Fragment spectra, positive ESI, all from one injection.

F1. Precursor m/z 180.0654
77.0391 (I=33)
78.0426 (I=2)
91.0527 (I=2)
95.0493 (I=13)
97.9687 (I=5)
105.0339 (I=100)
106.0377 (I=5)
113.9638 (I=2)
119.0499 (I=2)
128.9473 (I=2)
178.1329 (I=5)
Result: Ion formula C9H10NO3+; adduct and structure open. Class: Benzene and substituted derivatives. (p = 1.00). Elutes at 2.1 min.
Fragment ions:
m/z 77.0391 C6H5+
m/z 95.0493 C6H7O+ (C3H3NO2 lost)
m/z 105.0339 C7H5O+ (C2H5NO2 lost)

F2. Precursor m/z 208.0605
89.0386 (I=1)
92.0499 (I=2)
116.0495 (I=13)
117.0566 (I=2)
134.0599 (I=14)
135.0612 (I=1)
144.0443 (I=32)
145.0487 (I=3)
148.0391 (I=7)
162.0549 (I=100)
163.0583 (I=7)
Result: Likely formula C10H9NO4 ([M+H]+, ion C10H10NO4+). Class: Indoles and derivatives. (p = 1.00). Elutes at 2.2 min.
Fragment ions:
m/z 116.0495 C8H6N+ (C2H4O4 lost)
m/z 134.0599 C8H8NO+ (C2H2O3 lost)
m/z 144.0443 C9H6NO+ (CH2O2 + H2O lost)
m/z 148.0391 C8H6NO2+ (C2H4O2 lost)
m/z 162.0549 C9H8NO2+ (CH2O2 lost)
Structure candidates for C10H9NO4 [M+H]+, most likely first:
2-(7-hydroxy-2-oxo-1,3-dihydroindol-3-yl)acetic acid, O=C(O)CC1C(=O)Nc2c(O)cccc21, p=14%
2-(6-hydroxy-2-oxo-1,3-dihydroindol-3-yl)acetic acid, O=C(O)CC1C(=O)Nc2cc(O)ccc21, p=5%
2-(5-hydroxy-2-oxo-1,3-dihydroindol-3-yl)acetic acid, O=C(O)CC1C(=O)Nc2ccc(O)cc21 (in silico), p=3%
not listed, p=78%

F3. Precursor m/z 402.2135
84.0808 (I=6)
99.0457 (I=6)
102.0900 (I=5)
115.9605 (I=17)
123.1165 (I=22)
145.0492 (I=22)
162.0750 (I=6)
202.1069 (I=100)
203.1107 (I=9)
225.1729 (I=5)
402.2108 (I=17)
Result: Likely formula C19H31NO8 ([M+H]+, ion C19H32NO8+). Class: Carboxylic acids and derivatives. (p = 0.97). Elutes at 2.3 min.
Fragment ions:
m/z 84.0808 C5H10N+
m/z 123.1165 C9H15+
m/z 145.0492 C6H9O4+
m/z 202.1069 C9H16NO4+
m/z 402.2108 precursor
Structure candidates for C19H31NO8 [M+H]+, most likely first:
CC1(C)CC(OC(=O)CCC(=O)O)CC(C)(C)N1CCOC(=O)CCC(=O)O (in silico), p=22%
not listed, p=78%

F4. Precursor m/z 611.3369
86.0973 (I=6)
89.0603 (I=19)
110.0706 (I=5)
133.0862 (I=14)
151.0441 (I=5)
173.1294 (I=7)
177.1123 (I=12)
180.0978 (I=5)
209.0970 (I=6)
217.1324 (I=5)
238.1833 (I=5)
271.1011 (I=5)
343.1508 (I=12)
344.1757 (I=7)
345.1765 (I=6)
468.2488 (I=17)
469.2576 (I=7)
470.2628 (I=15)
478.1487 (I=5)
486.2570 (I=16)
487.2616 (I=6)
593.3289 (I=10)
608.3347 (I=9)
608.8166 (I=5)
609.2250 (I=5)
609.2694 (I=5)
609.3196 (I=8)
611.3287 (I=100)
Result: No annotation. Elutes at 2.8 min.

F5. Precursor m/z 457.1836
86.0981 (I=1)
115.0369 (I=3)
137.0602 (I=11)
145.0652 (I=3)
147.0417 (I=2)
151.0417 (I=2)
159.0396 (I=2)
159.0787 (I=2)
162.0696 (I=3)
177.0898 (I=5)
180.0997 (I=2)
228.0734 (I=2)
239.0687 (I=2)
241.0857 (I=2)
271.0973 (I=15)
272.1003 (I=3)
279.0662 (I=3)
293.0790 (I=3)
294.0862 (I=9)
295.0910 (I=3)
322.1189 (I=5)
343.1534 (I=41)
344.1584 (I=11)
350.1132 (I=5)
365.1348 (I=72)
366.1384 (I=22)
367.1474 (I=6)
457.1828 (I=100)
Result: Likely formula C23H30O8 ([M+Na]+, ion C23H30NaO8+). (p = 0.98). Elutes at 2.8 min.
Fragment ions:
m/z 137.0602 C8H9O2+
m/z 271.0973 C16H15O4+
m/z 293.0790 C16H14NaO4+
m/z 294.0862 C16H15NaO4+•
m/z 343.1534 C20H23O5+
m/z 365.1348 C20H22NaO5+ (C3H8O3 lost)
m/z 457.1828 precursor

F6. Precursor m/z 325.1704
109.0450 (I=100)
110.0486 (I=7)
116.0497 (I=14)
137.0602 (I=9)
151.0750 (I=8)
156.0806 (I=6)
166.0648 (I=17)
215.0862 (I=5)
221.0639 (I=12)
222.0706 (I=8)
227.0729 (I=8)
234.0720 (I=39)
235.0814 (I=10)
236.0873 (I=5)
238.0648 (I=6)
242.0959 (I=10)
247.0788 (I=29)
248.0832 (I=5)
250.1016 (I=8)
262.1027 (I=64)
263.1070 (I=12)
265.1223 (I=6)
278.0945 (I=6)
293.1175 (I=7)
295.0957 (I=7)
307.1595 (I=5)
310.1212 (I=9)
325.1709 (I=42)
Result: Level 2: Citalopram | C20H21FN2O | [M+H]+ | CN(C)CCCC1(c2ccc(F)cc2)OCc2cc(C#N)ccc21. Compound class: Benzenoids / Benzene and substituted derivatives. Elutes at 3.0 min.
Fragment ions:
m/z 109.0450 C7H6F+ fluorobenzyl
m/z 156.0806 C11H10N+
m/z 166.0648 C12H8N+
m/z 221.0639 C15H8FN+•
m/z 222.0706 C15H9FN+
m/z 247.0788 C17H10FN+•
m/z 262.1027 C18H13FN+ (C2H9NO lost)
m/z 307.1595 C20H20FN2+ (H2O lost)
m/z 325.1709 precursor

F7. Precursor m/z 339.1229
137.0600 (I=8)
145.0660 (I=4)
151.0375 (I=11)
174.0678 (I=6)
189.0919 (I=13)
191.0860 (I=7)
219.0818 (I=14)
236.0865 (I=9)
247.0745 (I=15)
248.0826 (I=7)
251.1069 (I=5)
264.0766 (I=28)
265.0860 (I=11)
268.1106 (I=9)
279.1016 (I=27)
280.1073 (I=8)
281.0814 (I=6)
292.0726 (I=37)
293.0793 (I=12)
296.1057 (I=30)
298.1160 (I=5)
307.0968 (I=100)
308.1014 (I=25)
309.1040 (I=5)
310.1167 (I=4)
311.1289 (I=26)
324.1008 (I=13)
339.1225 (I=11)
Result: Ion formula C20H19O5+; adduct and structure open. (p = 0.99). Elutes at 3.2 min.
Fragment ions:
m/z 137.0600 C8H9O2+
m/z 189.0919 C12H13O2+
m/z 191.0860 C15H11+
m/z 247.0745 C17H11O2+ (C3H8O3 lost)
m/z 251.1069 C17H15O2+ (C3H4O3 lost)
m/z 265.0860 C17H13O3+ (C3H6O2 lost)
m/z 279.1016 C18H15O3+ (C2H4O2 lost)
m/z 281.0814 C17H13O4+ (C3H6O lost)
m/z 292.0726 C18H12O4+•
m/z 307.0968 C19H15O4+ (CH4O lost)
m/z 311.1289 C19H19O4+ (CO lost)
m/z 339.1225 precursor

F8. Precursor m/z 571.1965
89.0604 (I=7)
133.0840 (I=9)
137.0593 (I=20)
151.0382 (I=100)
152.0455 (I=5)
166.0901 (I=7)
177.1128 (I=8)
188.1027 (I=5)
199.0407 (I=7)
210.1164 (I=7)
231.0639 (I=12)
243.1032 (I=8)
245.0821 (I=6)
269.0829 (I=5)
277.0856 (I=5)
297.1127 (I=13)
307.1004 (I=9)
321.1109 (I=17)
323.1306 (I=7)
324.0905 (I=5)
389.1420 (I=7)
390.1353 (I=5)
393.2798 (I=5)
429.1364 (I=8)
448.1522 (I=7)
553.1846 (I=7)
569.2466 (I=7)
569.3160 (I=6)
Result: Precursor ion composition C27H24FN10O4+; no structure assigned. Elutes at 3.2 min.
Fragment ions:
m/z 137.0593 C8H9O2+
m/z 152.0455 C6H6N3O2+
m/z 188.1027 C7H14N3O3+
m/z 231.0639 C6H8FN6O3+
m/z 245.0821 C15H9N4+
m/z 277.0856 C18H13O3+
m/z 321.1109 C13H14FN6O3+
m/z 323.1306 C18H16FN4O+
m/z 553.1846 C27H22FN10O3+ (H2O lost)

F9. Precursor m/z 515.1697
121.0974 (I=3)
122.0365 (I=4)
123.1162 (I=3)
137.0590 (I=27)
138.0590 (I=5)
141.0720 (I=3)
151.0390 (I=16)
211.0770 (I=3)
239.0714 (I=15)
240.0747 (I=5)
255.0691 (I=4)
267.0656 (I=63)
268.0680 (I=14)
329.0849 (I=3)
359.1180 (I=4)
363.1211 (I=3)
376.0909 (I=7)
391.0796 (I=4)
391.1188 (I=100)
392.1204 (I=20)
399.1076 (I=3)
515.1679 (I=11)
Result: Likely formula C30H26O8 ([M+H]+, ion C30H27O8+). (p = 0.96). Elutes at 3.5 min.
Fragment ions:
m/z 137.0590 C8H9O2+
m/z 151.0390 C8H7O3+
m/z 267.0656 C16H11O4+
m/z 391.1188 C23H19O6+
m/z 515.1679 precursor
Structure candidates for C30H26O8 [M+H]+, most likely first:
Gnetulin, COc1cc(C=C2c3cc(O)cc(O)c3C(c3ccc(O)c(OC)c3)C2c2cc(O)cc(O)c2)ccc1O, p=18%
Gneafricanin F, COc1cc(C2c3c(O)cc(O)cc3C3C(c4ccc(O)c(OC)c4)c4c(O)cc(O)cc4C23)ccc1O, p=15%
COc1cc(C2c3c(O)cc(O)cc3C3c4c(O)cc(O)cc4C2C3c2ccc(O)c(OC)c2)ccc1O, p=6%
not listed, p=61%

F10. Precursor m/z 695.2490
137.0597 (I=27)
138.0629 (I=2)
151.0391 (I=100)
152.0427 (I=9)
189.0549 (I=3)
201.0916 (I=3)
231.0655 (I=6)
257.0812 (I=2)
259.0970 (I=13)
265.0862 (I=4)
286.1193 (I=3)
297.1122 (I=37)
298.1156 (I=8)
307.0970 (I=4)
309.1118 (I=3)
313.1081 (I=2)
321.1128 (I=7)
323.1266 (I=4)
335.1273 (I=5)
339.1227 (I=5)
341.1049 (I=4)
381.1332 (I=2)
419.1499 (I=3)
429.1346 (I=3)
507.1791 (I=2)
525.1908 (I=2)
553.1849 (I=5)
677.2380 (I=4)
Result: Ion formula C40H39O11+; adduct and structure open. (p = 0.95). Elutes at 3.5 min.
Fragment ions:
m/z 137.0597 C8H9O2+
m/z 151.0391 C8H7O3+
m/z 231.0655 C13H11O4+
m/z 259.0970 C15H15O4+
m/z 297.1122 C18H17O4+
m/z 307.0970 C19H15O4+
m/z 321.1128 C20H17O4+
m/z 335.1273 C21H19O4+
m/z 339.1227 C20H19O5+
m/z 553.1849 C33H29O8+

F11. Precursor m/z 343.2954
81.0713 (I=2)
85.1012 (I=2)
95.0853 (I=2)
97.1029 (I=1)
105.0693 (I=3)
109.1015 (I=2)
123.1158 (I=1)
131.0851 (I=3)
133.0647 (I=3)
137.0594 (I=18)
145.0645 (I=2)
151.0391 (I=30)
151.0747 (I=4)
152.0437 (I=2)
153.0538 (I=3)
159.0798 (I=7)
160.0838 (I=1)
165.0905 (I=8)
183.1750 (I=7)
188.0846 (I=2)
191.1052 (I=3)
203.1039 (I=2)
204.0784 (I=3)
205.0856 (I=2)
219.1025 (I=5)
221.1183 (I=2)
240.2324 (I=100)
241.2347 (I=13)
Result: Ion formula C19H39N2O3+; adduct and structure open. Class: Carboxylic acids and derivatives. (p = 1.00). Elutes at 3.6 min.
Fragment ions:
m/z 137.0594 C8H9O2+
m/z 159.0798 C11H11O+
m/z 165.0905 C10H13O2+
m/z 183.1750 C12H23O+
m/z 240.2324 C15H30NO+

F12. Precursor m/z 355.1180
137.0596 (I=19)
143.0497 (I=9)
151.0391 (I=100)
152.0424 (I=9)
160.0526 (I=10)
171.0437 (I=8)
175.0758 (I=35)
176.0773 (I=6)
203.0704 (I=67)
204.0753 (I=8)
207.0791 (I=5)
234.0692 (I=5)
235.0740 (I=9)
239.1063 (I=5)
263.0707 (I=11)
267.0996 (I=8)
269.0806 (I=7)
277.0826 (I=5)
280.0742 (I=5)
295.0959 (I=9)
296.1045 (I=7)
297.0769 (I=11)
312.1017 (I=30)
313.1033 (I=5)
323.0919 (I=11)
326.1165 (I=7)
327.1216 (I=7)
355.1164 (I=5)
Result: Likely formula C20H18O6 ([M+H]+, ion C20H19O6+). (p = 0.86). Elutes at 3.6 min.
Fragment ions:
m/z 137.0596 C8H9O2+
m/z 143.0497 C10H7O+
m/z 151.0391 C8H7O3+
m/z 171.0437 C11H7O2+
m/z 175.0758 C11H11O2+
m/z 203.0704 C12H11O3+
m/z 239.1063 C16H15O2+
m/z 263.0707 C17H11O3+ (C3H8O3 lost)
m/z 269.0806 C16H13O4+ (C4H6O2 lost)
m/z 295.0959 C18H15O4+ (C2H4O2 lost)
m/z 323.0919 C19H15O5+ (CH4O lost)
m/z 355.1164 precursor
Structure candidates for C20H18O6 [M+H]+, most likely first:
Preussidone, COc1cc(C2=CC(=O)C(C)(c3ccc(O)c(OC)c3)C2=O)ccc1O, p=19%
COc1cc(C2Oc3c(OC)cc(C=CC=O)cc3C2C=O)ccc1O, p=8%
COc1cc(C=C(C=O)C(C=O)=Cc2ccc(O)c(OC)c2)ccc1O, p=5%
COc1cc(-c2oc(-c3ccc(O)c(OC)c3)c(C=O)c2C)ccc1O (in silico), p=3%
not listed, p=65%

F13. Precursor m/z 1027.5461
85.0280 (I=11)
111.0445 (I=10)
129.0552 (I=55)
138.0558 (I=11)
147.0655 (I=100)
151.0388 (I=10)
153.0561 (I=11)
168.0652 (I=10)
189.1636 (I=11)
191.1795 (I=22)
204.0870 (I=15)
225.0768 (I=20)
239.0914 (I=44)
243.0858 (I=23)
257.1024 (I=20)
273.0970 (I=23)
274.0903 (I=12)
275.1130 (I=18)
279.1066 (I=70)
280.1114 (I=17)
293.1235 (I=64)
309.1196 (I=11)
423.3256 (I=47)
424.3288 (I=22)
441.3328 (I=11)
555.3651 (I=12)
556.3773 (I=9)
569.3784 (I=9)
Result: Likely formula C52H82O20 ([M+H]+, ion C52H83O20+). (p = 0.95). Elutes at 3.8 min.
Fragment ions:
m/z 85.0280 C4H5O2+
m/z 111.0445 C6H7O2+
m/z 129.0552 C6H9O3+
m/z 147.0655 C6H11O4+
m/z 151.0388 C8H7O3+
m/z 189.1636 C14H21+
m/z 191.1795 C14H23+
m/z 225.0768 C11H13O5+
m/z 239.0914 C12H15O5+
m/z 243.0858 C11H15O6+
m/z 257.1024 C12H17O6+
m/z 273.0970 C12H17O7+
m/z 275.1130 C12H19O7+
m/z 279.1066 C11H19O8+
m/z 293.1235 C12H21O8+
m/z 423.3256 C29H43O2+
Structure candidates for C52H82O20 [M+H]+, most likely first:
C=C1CCC2(C(=O)OC3OC(CO)C(O)C(O)C3O)CCC3(C)C(=CCC4C5(C)CCC(OC6OCC(O)C(O)C6OC6OC(C)C(O)C(OC7OC(C)C(O)C(O)C7O)C6O)C(C)(C)C5CCC43C)C2C1 (in silico), p=17%
C=C1CCC2(C(=O)O)CCC3(C)C(=CCC4C5(C)CCC(OC6OCC(O)C(O)C6OC6OC(C)C(O)C(OC7OC(CO)C(O)C(OC8OC(C)C(O)C(O)C8O)C7O)C6O)C(C)(C)C5CCC43C)C2C1, p=8%
not listed, p=75%

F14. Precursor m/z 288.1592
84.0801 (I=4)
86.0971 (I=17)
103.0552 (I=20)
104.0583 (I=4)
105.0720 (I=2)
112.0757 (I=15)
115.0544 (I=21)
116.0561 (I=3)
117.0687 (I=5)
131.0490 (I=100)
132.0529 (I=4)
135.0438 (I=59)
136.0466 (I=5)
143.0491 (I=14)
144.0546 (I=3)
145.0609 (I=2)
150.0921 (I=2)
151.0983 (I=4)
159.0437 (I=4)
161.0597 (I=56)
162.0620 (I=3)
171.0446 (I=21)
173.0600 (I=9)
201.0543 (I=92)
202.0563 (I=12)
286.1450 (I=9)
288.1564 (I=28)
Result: Likely formula C17H21NO3 ([M+H]+, ion C17H22NO3+). (p = 0.99). Elutes at 3.9 min.
Fragment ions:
m/z 86.0971 C5H12N+
m/z 103.0552 C8H7+
m/z 112.0757 C6H10NO+
m/z 115.0544 C9H7+
m/z 131.0490 C9H7O+
m/z 135.0438 C8H7O2+
m/z 143.0491 C10H7O+
m/z 161.0597 C10H9O2+
m/z 171.0446 C11H7O2+
m/z 173.0600 C11H9O2+
m/z 201.0543 C12H9O3+ (C5H13N lost)
m/z 288.1564 precursor
Structure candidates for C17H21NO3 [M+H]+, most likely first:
5-(1,3-benzodioxol-5-yl)-1-piperidin-1-ylpent-4-en-1-one, O=C(CCC=Cc1ccc2c(c1)OCO2)N1CCCCC1 (in silico), p=15%
not listed, p=85%

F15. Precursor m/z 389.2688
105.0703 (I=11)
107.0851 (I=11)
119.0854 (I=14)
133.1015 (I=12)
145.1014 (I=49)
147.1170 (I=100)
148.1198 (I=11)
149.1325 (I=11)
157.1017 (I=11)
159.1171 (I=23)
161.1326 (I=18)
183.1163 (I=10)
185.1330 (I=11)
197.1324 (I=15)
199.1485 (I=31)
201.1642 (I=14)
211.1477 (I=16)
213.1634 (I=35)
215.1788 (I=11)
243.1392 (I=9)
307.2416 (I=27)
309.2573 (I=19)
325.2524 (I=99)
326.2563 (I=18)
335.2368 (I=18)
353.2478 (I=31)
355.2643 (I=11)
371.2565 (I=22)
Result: Ion formula C24H37O4+; adduct and structure open. (p = 1.00). Elutes at 4.1 min.
Fragment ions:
m/z 105.0703 C8H9+
m/z 107.0851 C8H11+
m/z 119.0854 C9H11+
m/z 133.1015 C10H13+
m/z 145.1014 C11H13+
m/z 147.1170 C11H15+
m/z 149.1325 C11H17+
m/z 157.1017 C12H13+
m/z 159.1171 C12H15+
m/z 161.1326 C12H17+
m/z 183.1163 C14H15+
m/z 185.1330 C14H17+
m/z 197.1324 C15H17+
m/z 199.1485 C15H19+
m/z 201.1642 C15H21+
m/z 211.1477 C16H19+
m/z 213.1634 C16H21+
m/z 215.1788 C16H23+
m/z 307.2416 C23H31+ (CH6O4 lost)
m/z 309.2573 C23H33+ (CH4O4 lost)
m/z 325.2524 C23H33O+ (CH2O2 + H2O lost)
m/z 335.2368 C24H31O+ (3 H2O lost)
m/z 353.2478 C24H33O2+ (2 H2O lost)

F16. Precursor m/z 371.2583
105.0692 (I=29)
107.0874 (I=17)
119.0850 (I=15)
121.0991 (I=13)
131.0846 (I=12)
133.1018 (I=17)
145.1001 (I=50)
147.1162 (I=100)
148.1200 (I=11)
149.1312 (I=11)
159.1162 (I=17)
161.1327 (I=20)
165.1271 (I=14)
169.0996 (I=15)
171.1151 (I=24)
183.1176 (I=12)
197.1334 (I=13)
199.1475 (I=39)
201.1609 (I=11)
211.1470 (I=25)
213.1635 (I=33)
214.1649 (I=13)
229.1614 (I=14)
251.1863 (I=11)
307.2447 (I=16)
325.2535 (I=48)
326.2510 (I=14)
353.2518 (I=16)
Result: Ion formula C24H35O3+; adduct and structure open. Class: Steroids and steroid derivatives. (p = 1.00). Elutes at 4.1 min.
Fragment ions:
m/z 105.0692 C8H9+
m/z 119.0850 C9H11+
m/z 133.1018 C10H13+
m/z 147.1162 C11H15+
m/z 159.1162 C12H15+
m/z 161.1327 C12H17+
m/z 165.1271 C11H17O+
m/z 183.1176 C14H15+
m/z 197.1334 C15H17+
m/z 199.1475 C15H19+
m/z 213.1635 C16H21+
m/z 325.2535 C23H33O+ (CH2O2 lost)
Structure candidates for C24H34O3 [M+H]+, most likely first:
CC(CCC(=O)O)C1CCC2C3C=CC4C=CCCC4(C)C3CC(=O)C12C (in silico), p=10%
3-Oxo-5beta-chola-8(14),11-dien-24-oic Acid, CC(CCC(=O)O)C1CCC2=C3CCC4CC(=O)CCC4(C)C3C=CC21C, p=4%
not listed, p=86%

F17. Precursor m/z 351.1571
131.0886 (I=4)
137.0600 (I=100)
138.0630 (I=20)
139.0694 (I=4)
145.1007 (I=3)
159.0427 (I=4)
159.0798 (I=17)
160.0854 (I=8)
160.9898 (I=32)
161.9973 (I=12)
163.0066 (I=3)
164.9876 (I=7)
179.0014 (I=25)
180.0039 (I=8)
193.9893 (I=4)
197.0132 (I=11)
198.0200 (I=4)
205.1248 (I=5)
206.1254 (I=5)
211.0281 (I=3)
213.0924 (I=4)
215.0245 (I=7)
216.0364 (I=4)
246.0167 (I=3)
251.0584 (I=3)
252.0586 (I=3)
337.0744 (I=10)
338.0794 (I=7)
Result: Likely formula C20H24O4 ([M+Na]+, ion C20H24NaO4+). (p = 0.92). Elutes at 4.2 min.
Fragment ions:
m/z 137.0600 C8H9O2+
m/z 159.0798 C11H11O+
Structure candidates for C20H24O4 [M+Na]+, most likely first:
Guaiacin, COc1cc(C2c3cc(O)c(OC)cc3CC(C)C2C)ccc1O, p=16%
Dihydrodehydrodiisoeugenol, CCCc1cc(OC)c2c(c1)C(C)C(c1ccc(O)c(OC)c1)O2, p=5%
not listed, p=79%

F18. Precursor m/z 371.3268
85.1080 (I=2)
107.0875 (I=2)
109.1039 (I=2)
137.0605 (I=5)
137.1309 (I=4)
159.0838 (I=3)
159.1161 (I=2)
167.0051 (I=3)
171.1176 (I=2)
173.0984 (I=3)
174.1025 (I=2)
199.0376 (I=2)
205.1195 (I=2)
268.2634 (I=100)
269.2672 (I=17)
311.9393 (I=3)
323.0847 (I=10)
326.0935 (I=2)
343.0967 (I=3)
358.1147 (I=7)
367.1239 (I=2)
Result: Ion formula C21H43N2O3+; adduct and structure open. (p = 0.91). Elutes at 4.2 min.
Fragment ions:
m/z 137.0605 C8H9O2+
m/z 268.2634 C17H34NO+

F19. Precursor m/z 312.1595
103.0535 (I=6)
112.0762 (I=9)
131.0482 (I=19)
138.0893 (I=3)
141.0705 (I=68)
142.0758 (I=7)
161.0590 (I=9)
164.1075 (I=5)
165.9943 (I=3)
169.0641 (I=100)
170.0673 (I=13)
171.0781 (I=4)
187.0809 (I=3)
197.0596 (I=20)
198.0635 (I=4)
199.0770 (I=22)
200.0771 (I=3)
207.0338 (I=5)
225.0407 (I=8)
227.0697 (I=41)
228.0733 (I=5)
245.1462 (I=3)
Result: Ion formula C19H22NO3+; adduct and structure open. Class: Benzodioxoles. (p = 1.00). Elutes at 4.4 min.
Fragment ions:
m/z 103.0535 C8H7+
m/z 112.0762 C6H10NO+
m/z 141.0705 C11H9+
m/z 161.0590 C10H9O2+
m/z 164.1075 C10H14NO+
m/z 169.0641 C12H9O+
m/z 197.0596 C13H9O2+
m/z 227.0697 C14H11O3+ (C5H11N lost)

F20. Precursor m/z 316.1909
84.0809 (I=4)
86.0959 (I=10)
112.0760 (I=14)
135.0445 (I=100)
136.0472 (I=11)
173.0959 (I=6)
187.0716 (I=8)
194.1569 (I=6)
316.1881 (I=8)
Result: C19H25NO3, [M+H]+: piperettine or an isomer (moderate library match). O=C(CCCCC=Cc1ccc2c(c1)OCO2)N1CCCCC1. Belongs to Organoheterocyclic compounds / Benzodioxoles. Elutes at 4.5 min.
Fragment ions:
m/z 112.0760 C6H10NO+
m/z 135.0445 C8H7O2+
m/z 173.0959 C12H13O+
m/z 316.1881 precursor

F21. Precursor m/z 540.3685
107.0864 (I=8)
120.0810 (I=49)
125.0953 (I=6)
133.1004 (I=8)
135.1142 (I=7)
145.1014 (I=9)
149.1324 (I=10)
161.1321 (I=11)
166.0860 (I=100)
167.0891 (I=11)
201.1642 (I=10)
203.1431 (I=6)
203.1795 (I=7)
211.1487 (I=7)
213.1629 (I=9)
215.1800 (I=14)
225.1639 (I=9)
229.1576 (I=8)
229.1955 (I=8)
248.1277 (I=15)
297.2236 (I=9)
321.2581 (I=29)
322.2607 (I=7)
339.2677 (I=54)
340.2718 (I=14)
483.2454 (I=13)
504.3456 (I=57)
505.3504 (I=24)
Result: Level 2: Phe-DCA | C33H49NO5 | [M+H]+ | CC(CCC(=O)NC(Cc1ccccc1)C(=O)O)C1CCC2C3CCC4CC(O)CCC4(C)C3CC(O)C12C The isomer Phenylalanine conjugated chenodeoxycholic acid (CC(CCC(=O)NC(Cc1ccccc1)C(=O)O)C1CCC2C3C(O)CC4CC(O)CCC4(C)C3CCC12C) fits about as well. Elutes at 4.7 min.
Fragment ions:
m/z 107.0864 C8H11+
m/z 120.0810 C8H10N+
m/z 133.1004 C10H13+
m/z 145.1014 C11H13+
m/z 149.1324 C11H17+
m/z 161.1321 C12H17+
m/z 166.0860 C9H12NO2+
m/z 201.1642 C15H21+
m/z 203.1431 C14H19O+
m/z 211.1487 C16H19+
m/z 215.1800 C16H23+
m/z 225.1639 C17H21+
m/z 229.1955 C17H25+
m/z 248.1277 C14H18NO3+
m/z 321.2581 C24H33+
m/z 339.2677 C24H35O+
m/z 504.3456 C33H46NO3+ (2 H2O lost)

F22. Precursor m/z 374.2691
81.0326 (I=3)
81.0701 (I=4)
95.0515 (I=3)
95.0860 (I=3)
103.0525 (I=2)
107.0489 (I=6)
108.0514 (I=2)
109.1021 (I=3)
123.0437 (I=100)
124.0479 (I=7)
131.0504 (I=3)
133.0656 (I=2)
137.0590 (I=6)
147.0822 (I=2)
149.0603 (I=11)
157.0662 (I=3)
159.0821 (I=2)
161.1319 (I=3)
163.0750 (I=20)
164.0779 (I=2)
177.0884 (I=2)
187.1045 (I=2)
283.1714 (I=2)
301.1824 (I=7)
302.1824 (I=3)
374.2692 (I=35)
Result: Ion formula C23H36NO3+; adduct and structure open. Class: Phenols. (p = 1.00). Elutes at 4.8 min.
Fragment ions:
m/z 107.0489 C7H7O+
m/z 123.0437 C7H7O2+
m/z 137.0590 C8H9O2+
m/z 149.0603 C9H9O2+
m/z 163.0750 C10H11O2+
m/z 374.2692 precursor
